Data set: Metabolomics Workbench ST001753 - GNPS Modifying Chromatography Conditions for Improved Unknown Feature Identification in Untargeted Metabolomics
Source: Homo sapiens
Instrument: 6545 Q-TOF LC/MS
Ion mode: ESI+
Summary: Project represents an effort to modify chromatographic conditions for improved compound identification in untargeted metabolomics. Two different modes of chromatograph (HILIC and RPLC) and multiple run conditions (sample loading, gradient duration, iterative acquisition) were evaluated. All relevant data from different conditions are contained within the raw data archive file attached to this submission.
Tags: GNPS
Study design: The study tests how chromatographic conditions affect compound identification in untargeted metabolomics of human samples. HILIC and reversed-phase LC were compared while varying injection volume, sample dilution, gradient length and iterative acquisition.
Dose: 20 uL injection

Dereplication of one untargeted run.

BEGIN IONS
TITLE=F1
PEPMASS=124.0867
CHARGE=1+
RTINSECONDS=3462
42.034 920 C2H4N+
66.034 206 C4H4N+
67.053 93
78.018 125
83.060 576 C4H7N2+
107.059 117 C6H7N2+
124.087 999 C6H10N3+ (precursor)
END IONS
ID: Composition C6H10N3+; not identified further. (p = 1.00)

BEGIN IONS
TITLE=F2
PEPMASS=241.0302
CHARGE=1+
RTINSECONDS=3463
74.006 300 C2H4NS+
74.024 519 C2H4NO2+
92.015 57
97.077 227
120.011 999 C3H6NO2S+
122.026 190 C3H8NO2S+
151.980 104
END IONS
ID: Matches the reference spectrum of Cystine. Formula C6H12N2O4S2, ion [M+H]+, structure NC(CSSCC(N)C(=O)O)C(=O)O. Belongs to Organic acids and derivatives > Carboxylic acids and derivatives.

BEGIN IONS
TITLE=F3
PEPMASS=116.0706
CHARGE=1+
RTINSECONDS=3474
41.039 123 C3H5+
42.034 132 C2H4N+
44.050 136 C2H6N+
57.069 103 C4H9+
70.065 999 C4H8N+ pyrrolinium (proline/pyrrolidine immonium)
71.072 251
72.057 145
98.069 80
116.071 421 C5H10NO2+ (precursor)
END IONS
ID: Best structure, with high confidence: Proline, O=C(O)C1CCCN1 (C5H9NO2, [M+H]+). Class: Carboxylic acids and derivatives. (p = 0.97).
Possible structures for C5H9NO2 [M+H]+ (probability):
Proline, O=C(O)C1CCCN1 0.97
none of these 0.03

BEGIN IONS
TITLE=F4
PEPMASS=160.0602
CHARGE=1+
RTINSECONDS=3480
42.034 223 C2H4N+
45.032 61
56.049 854 C3H6N+
60.045 999 C2H6NO+
74.058 86
86.060 759 C4H8NO+
132.060 64
END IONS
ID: Composition C6H10NO4+; not identified further. (p = 0.99)

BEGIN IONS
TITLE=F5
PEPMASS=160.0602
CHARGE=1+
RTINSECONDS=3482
42.034 514 C2H4N+
44.050 72 C2H6N+
45.032 133
55.933 139
56.049 559 C3H6N+
60.045 281 C2H6NO+
74.060 157 C3H8NO+
86.060 999 C4H8NO+
101.046 54
102.055 231 C4H8NO2+
114.054 359 C5H8NO2+
132.064 410 C5H10NO3+
END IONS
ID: Composition C6H10NO4+; not identified further. Class: Carboxylic acids and derivatives. (p = 0.99)
